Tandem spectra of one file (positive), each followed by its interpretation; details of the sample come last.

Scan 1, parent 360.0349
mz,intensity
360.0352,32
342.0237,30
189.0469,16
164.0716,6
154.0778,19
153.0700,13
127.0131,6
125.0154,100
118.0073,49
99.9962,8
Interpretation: Level 3: related to the [M+H]+ ion of Prothioconazole, OC(Cc1ccccc1Cl)(Cn1[nH]cnc1=S)C1(Cl)CC1, with +O (+15.9949 Da). 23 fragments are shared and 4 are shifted. Likely C14H15Cl2N3O2S, observed as [M+H]+. The scaffold is a hypothesis. Eluted at 3.6 min.
Annotated peaks: m/z 125.0154 C7H6Cl+; m/z 154.0778 C12H10+•; m/z 189.0469 C12H10Cl+ loss of C2H6ClN3O2S; m/z 342.0237 C14H14Cl2N3OS+ loss of H2O; m/z 360.0352 precursor

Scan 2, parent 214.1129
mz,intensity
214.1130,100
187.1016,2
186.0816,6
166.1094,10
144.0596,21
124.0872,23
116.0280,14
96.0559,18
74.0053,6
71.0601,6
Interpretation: Putatively Simetryn (C8H15N5S, [M+H]+): CCNc1nc(NCC)nc(SC)n1. (Organoheterocyclic compounds > Triazines). Eluted at 2.5 min.
Annotated peaks: m/z 71.0601 C3H7N2+ loss of C5H9N3S; m/z 74.0053 C2H4NS+ loss of C6H12N4; m/z 96.0559 C4H6N3+ loss of C4H10N2S; m/z 116.0280 C3H6N3S+ loss of C5H10N2; m/z 124.0872 C6H10N3+ loss of C2H6N2S; m/z 144.0596 C5H10N3S+ loss of C3H6N2; m/z 166.1094 C7H12N5+ loss of CH4S; m/z 186.0816 C6H12N5S+ loss of C2H4; m/z 187.1016 C7H15N4S+ loss of HCN; m/z 214.1130 precursor

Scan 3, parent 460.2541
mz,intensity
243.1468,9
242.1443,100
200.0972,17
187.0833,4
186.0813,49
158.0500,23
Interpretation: No confident match or formula. Eluted at 3.0 min.

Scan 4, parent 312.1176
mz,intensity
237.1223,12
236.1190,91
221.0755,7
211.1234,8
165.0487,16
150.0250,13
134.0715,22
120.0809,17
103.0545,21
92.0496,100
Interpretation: C17H17N3OS, seen as [M+H]+. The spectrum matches Fenamidone, CSC1=NC(C)(c2ccccc2)C(=O)N1Nc1ccccc1 (MSI level 2). Eluted at 3.4 min.
Annotated peaks: m/z 92.0496 C6H6N+; m/z 103.0545 C8H7+; m/z 120.0809 C8H10N+ loss of C9H8N2OS; m/z 134.0715 C7H8N3+ loss of C10H10OS; m/z 150.0250 C7H6N2S+•; m/z 165.0487 C8H9N2S+ loss of C9H9NO; m/z 211.1234 C14H15N2+ loss of C3H3NOS; m/z 221.0755 C11H13N2OS+ loss of C6H5N; m/z 236.1190 C15H14N3+ loss of C2H4OS

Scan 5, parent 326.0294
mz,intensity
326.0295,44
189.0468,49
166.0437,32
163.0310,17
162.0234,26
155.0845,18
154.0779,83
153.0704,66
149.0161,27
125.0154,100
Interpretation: Composition C14H14Cl2N3S+; not identified further. Estimated probability 1.00. Eluted at 3.7 min.
Annotated peaks: m/z 125.0154 C7H6Cl+; m/z 149.0161 C9H6Cl+ loss of C5H8ClN3S; m/z 153.0704 C12H9+ loss of C2H5Cl2N3S; m/z 154.0779 C12H10+•; m/z 162.0234 C10H7Cl+•; m/z 163.0310 C10H8Cl+ loss of C4H6ClN3S; m/z 166.0437 C7H8N3S+ loss of C7H6Cl2; m/z 189.0468 C12H10Cl+ loss of C2H4ClN3S; m/z 326.0295 precursor

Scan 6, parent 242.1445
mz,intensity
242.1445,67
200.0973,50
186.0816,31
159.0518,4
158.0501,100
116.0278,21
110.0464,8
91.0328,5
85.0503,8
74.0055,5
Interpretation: Composition C10H20N5S+; not identified further. Class: Triazines. Estimated probability 1.00. Eluted at 2.9 min.
Annotated peaks: m/z 74.0055 C2H4NS+ loss of C8H16N4; m/z 91.0328 C2H7N2S+ loss of C8H13N3; m/z 116.0278 C3H6N3S+ loss of C7H14N2; m/z 186.0816 C6H12N5S+ loss of C4H8; m/z 200.0973 C7H14N5S+ loss of C3H6; m/z 242.1445 precursor

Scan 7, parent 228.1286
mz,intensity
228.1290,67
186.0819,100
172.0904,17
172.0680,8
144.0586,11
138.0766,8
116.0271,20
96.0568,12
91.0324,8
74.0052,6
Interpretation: [M+H]+ of Ametryn (C9H17N5S); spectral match. CCNc1nc(NC(C)C)nc(SC)n1. (Organoheterocyclic compounds > Triazines). Eluted at 2.8 min.
Annotated peaks: m/z 74.0052 C2H4NS+ loss of C7H14N4; m/z 91.0324 C2H7N2S+ loss of C7H11N3; m/z 96.0568 C4H6N3+ loss of C5H12N2S; m/z 116.0271 C3H6N3S+ loss of C6H12N2; m/z 144.0586 C5H10N3S+ loss of C4H8N2; m/z 186.0819 C6H12N5S+ loss of C3H6; m/z 228.1290 precursor

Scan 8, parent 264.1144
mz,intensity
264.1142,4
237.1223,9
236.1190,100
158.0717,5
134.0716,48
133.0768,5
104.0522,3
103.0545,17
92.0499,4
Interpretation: Ion C16H14N3O+, likely [M+H]+ of C16H13N3O; structure open. Estimated probability 0.86. Eluted at 3.5 min.
Annotated peaks: m/z 103.0545 C8H7+ loss of C8H7N3O; m/z 133.0768 C8H9N2+ loss of C8H5NO; m/z 134.0716 C7H8N3+ loss of C9H6O; m/z 158.0717 C9H8N3+ loss of C7H6O; m/z 236.1190 C15H14N3+ loss of CO; m/z 264.1142 precursor

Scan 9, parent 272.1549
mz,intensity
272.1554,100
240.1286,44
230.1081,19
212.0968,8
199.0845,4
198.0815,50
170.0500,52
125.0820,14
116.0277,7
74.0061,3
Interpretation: Putatively Methoprotryne (C11H21N5OS, [M+H]+): COCCCNc1nc(NC(C)C)nc(SC)n1. Eluted at 2.4 min.
Annotated peaks: m/z 74.0061 C2H4NS+ loss of C9H18N4O; m/z 116.0277 C3H6N3S+ loss of C8H16N2O; m/z 125.0820 C5H9N4+ loss of C6H13NOS; m/z 170.0500 C5H8N5S+ loss of C6H14O; m/z 198.0815 C7H12N5S+ loss of C4H10O; m/z 212.0968 C8H14N5S+ loss of C3H8O; m/z 230.1081 C8H16N5OS+ loss of C3H6; m/z 240.1286 C10H18N5S+ loss of CH4O; m/z 272.1554 precursor

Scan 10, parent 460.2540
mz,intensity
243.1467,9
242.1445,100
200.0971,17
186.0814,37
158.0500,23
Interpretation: Unassigned. Eluted at 2.9 min.

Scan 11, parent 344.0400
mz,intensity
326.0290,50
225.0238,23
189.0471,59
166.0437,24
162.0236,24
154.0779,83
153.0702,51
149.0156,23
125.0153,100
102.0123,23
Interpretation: Putatively Prothioconazole (C14H15Cl2N3OS, [M+H]+): OC(Cc1ccccc1Cl)(Cn1[nH]cnc1=S)C1(Cl)CC1. Eluted at 3.6 min.
Annotated peaks: m/z 125.0153 C7H6Cl+ chlorobenzyl; m/z 149.0156 C9H6Cl+ loss of C5H10ClN3OS; m/z 153.0702 C12H9+ loss of C2H7Cl2N3OS; m/z 154.0779 C12H10+•; m/z 162.0236 C10H7Cl+•; m/z 166.0437 C7H8N3S+ loss of C7H8Cl2O; m/z 189.0471 C12H10Cl+ loss of C2H6ClN3OS; m/z 225.0238 C12H11Cl2+ loss of C2H5N3OS; m/z 326.0290 C14H14Cl2N3S+ loss of H2O

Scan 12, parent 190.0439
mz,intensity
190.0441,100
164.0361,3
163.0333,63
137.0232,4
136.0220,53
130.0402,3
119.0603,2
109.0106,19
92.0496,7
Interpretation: C9H7N3S, seen as [M+H]+. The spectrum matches Tricyclazole, Cc1cccc2sc3nncn3c12 (MSI level 2). Class: Organoheterocyclic compounds > Benzotriazoles. Eluted at 2.5 min.
Annotated peaks: m/z 92.0496 C6H6N+ loss of C3H2N2S; m/z 109.0106 C6H5S+ loss of C3H3N3; m/z 119.0603 C7H7N2+ loss of C2HNS; m/z 130.0402 C7H4N3+ loss of C2H4S; m/z 136.0220 C7H6NS+ loss of C2H2N2; m/z 163.0333 C8H7N2S+ loss of HCN; m/z 190.0441 precursor

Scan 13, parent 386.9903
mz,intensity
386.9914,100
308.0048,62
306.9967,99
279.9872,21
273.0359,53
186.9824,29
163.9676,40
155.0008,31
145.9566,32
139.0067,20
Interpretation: Putatively Sulfentrazone (C11H10Cl2F2N4O3S, [M+H]+): c1(C)nn(-c2cc(NS(C)(=O)=O)c(Cl)cc2Cl)c(=O)n1C(F)F. Eluted at 3.0 min.
Annotated peaks: m/z 273.0359 C10H8ClF2N4O+ loss of CH3ClO2S; m/z 279.9872 C9H9Cl2FN3S+ loss of C2H2FNO3; m/z 306.9967 C10H7Cl2F2N4O+ loss of CH4O2S; m/z 308.0048 C10H8Cl2F2N4O+•; m/z 386.9914 precursor

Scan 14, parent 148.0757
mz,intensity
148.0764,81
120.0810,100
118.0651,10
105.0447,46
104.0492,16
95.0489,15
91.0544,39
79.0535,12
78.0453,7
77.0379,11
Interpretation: Ion C9H10NO+, likely [M+H]+ of C9H9NO; structure open. Estimated probability 0.91. Eluted at 3.5 min.
Annotated peaks: m/z 77.0379 C6H5+ loss of C3H5NO; m/z 79.0535 C6H7+ loss of C3H3NO; m/z 91.0544 C7H7+ loss of C2H3NO; m/z 95.0489 C6H7O+ loss of C3H3N; m/z 104.0492 C7H6N+ loss of C2H4O; m/z 118.0651 C8H8N+ loss of CH2O; m/z 120.0810 C8H10N+ loss of CO; m/z 148.0764 precursor

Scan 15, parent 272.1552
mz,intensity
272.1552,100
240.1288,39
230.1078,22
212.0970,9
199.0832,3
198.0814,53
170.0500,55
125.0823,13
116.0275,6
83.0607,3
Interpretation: Methoprotryne, C11H21N5OS, [M+H]+, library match (level 2). SMILES COCCCNc1nc(NC(C)C)nc(SC)n1. Eluted at 2.9 min.
Annotated peaks: m/z 83.0607 C4H7N2+ loss of C7H15N3OS; m/z 116.0275 C3H6N3S+ loss of C8H16N2O; m/z 125.0823 C5H9N4+ loss of C6H13NOS; m/z 170.0500 C5H8N5S+ loss of C6H14O; m/z 198.0814 C7H12N5S+ loss of C4H10O; m/z 212.0970 C8H14N5S+ loss of C3H8O; m/z 230.1078 C8H16N5OS+ loss of C3H6; m/z 240.1288 C10H18N5S+ loss of CH4O; m/z 272.1552 precursor

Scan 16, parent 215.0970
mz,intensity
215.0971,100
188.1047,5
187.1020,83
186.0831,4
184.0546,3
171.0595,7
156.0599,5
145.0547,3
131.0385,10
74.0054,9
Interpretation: Level 2: Metribuzin | C8H14N4OS | [M+H]+ | CSc1nnc(C(C)(C)C)c(=O)n1N. Eluted at 2.8 min.
Annotated peaks: m/z 74.0054 C2H4NS+ loss of C6H11N3O; m/z 145.0547 C4H9N4S+ loss of C4H6O; m/z 156.0599 C6H10N3S+ loss of C2H5NO; m/z 171.0595 C7H11N2OS+ loss of CH4N2; m/z 184.0546 C7H10N3OS+ loss of CH5N; m/z 187.1020 C7H15N4S+ loss of CO; m/z 215.0971 precursor

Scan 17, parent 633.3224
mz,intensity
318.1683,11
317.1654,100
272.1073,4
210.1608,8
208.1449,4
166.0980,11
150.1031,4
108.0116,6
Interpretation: Unassigned. Eluted at 3.3 min.

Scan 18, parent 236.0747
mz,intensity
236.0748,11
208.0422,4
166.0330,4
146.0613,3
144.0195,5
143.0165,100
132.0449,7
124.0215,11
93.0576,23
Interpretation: [M+H]+ of carboxin (C12H13NO2S); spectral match. c1ccccc1NC(=O)C1=C(C)OCCS1. Eluted at 2.8 min.
Annotated peaks: m/z 93.0576 C6H7N+•; m/z 124.0215 C6H6NS+ loss of C6H8O2; m/z 132.0449 C8H6NO+ loss of C4H8OS; m/z 143.0165 C6H7O2S+ loss of C6H7N; m/z 146.0613 C9H8NO+ loss of C3H6OS; m/z 166.0330 C8H8NOS+ loss of C4H6O; m/z 236.0748 precursor

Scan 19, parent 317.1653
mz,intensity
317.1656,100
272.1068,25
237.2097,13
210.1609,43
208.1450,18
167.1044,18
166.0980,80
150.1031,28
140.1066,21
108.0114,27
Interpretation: Putatively Bupirimate (C13H24N4O3S, [M+H]+): CCCCc1c(C)nc(NCC)nc1OS(=O)(=O)N(C)C No standard was run, so an isomer is possible. Eluted at 3.5 min.
Annotated peaks: m/z 108.0114 C2H6NO2S+; m/z 140.1066 C8H14NO+ loss of C5H11N3O2S; m/z 150.1031 C8H12N3+ loss of C5H13NO3S; m/z 166.0980 C8H12N3O+ loss of C5H13NO2S; m/z 208.1450 C11H18N3O+ loss of C2H7NO2S; m/z 210.1609 C11H20N3O+ loss of C2H5NO2S; m/z 272.1068 C11H18N3O3S+ loss of C2H7N; m/z 317.1656 precursor

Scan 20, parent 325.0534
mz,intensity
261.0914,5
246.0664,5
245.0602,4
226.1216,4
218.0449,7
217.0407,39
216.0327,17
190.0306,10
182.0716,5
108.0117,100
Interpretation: C13H13ClN4O2S, [M+H]+: Cyazofamid or an isomer (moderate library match). O=S(=O)(N(C)C)n1c(C#N)nc(Cl)c1-c1ccc(C)cc1. (Azoles). Eluted at 3.8 min.
Annotated peaks: m/z 108.0117 C2H6NO2S+; m/z 182.0716 C11H8N3+ loss of C2H6ClNO2S; m/z 216.0327 C11H7ClN3+ loss of C2H7NO2S; m/z 217.0407 C11H8ClN3+•; m/z 245.0602 C12H10ClN4+ loss of CH4O2S

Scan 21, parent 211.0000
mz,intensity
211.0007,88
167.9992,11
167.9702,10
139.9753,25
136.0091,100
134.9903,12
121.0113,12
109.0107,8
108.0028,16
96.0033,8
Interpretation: C8H6N2OS2, [M+H]+, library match (level 2). SMILES CSC(=O)c1cccc2nnsc12. (Benzothiadiazoles). Eluted at 3.5 min.
Annotated peaks: m/z 108.0028 C6H4S+•; m/z 109.0107 C6H5S+ loss of C2H2N2OS; m/z 121.0113 C7H5S+ loss of CH2N2OS; m/z 136.0091 C6H4N2S+•; m/z 139.9753 C6H4S2+•; m/z 211.0007 precursor

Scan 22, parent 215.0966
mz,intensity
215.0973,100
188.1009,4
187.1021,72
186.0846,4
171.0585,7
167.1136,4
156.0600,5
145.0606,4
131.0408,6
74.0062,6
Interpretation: Tentative: Metribuzin (C8H14N4OS, [M+H]+), CSc1nnc(C(C)(C)C)c(=O)n1N, or a close isomer. Compound class: Thioethers. Eluted at 4.3 min.
Annotated peaks: m/z 74.0062 C2H4NS+ loss of C6H11N3O; m/z 156.0600 C6H10N3S+ loss of C2H5NO; m/z 171.0585 C7H11N2OS+ loss of CH4N2; m/z 187.1021 C7H15N4S+ loss of CO; m/z 215.0973 precursor

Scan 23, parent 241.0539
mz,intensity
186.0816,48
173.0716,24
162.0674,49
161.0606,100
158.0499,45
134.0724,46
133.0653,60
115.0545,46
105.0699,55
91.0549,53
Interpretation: Ion C11H13O4S+, likely [M+H]+ of C11H12O4S; structure open. Estimated probability 0.79. Eluted at 3.6 min.
Annotated peaks: m/z 91.0549 C7H7+ loss of C4H6O4S; m/z 105.0699 C8H9+ loss of C3H4O4S; m/z 115.0545 C9H7+ loss of C2H6O4S; m/z 133.0653 C9H9O+ loss of C2H4O3S; m/z 134.0724 C9H10O+•; m/z 161.0606 C10H9O2+ loss of CH4O2S; m/z 162.0674 C10H10O2+•

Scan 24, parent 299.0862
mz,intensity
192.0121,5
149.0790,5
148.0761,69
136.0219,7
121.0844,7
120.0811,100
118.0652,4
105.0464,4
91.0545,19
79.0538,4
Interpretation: C16H14N2O2S, seen as [M+H]+. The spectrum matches Mefenacet, CN(C(=O)COc1nc2ccccc2s1)c1ccccc1 (MSI level 2). Eluted at 3.4 min.
Annotated peaks: m/z 79.0538 C6H7+; m/z 91.0545 C7H7+; m/z 118.0652 C8H8N+ loss of C8H7NO2S; m/z 120.0811 C8H10N+ loss of C8H5NO2S; m/z 136.0219 C7H6NS+ loss of C9H9NO2; m/z 148.0761 C9H10NO+ loss of C7H5NOS; m/z 192.0121 C9H6NO2S+ loss of C7H9N

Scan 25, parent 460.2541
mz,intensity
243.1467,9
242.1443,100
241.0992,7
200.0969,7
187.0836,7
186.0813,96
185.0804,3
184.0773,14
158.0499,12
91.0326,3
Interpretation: Not annotated. Eluted at 3.1 min.

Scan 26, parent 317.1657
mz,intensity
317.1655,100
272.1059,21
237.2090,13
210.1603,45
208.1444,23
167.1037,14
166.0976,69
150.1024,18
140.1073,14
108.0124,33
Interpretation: Bupirimate, C13H24N4O3S, [M+H]+, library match (level 2). SMILES CCCCc1c(C)nc(NCC)nc1OS(=O)(=O)N(C)C. Eluted at 4.0 min.
Annotated peaks: m/z 108.0124 C2H6NO2S+; m/z 140.1073 C8H14NO+ loss of C5H11N3O2S; m/z 150.1024 C8H12N3+ loss of C5H13NO3S; m/z 166.0976 C8H12N3O+ loss of C5H13NO2S; m/z 208.1444 C11H18N3O+ loss of C2H7NO2S; m/z 210.1603 C11H20N3O+ loss of C2H5NO2S; m/z 317.1655 precursor

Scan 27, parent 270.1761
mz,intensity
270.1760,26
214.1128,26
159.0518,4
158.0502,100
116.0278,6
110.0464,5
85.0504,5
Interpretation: Level 3: related to the [M+H]+ ion of Prometryn, CSc1nc(NC(C)C)nc(NC(C)C)n1, with +C2H4 (+28.0313 Da). (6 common, 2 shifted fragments) So [M+H]+ of C12H23N5S. The link is tentative. Eluted at 3.6 min.
Annotated peaks: m/z 116.0278 C3H6N3S+ loss of C9H18N2; m/z 214.1128 C8H16N5S+ loss of C4H8; m/z 270.1760 precursor

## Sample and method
MS platform: maXis
Sample metadata: method: LC-MS/MS, qTOF maXis II HD; material: pesticide standard mix 5; run type: standard
Data set: Pesticide standards on the qTOF Maxis II HD in positive and negative ionisation mode. Collected for the EU project 3D-Plant2Cells
Repository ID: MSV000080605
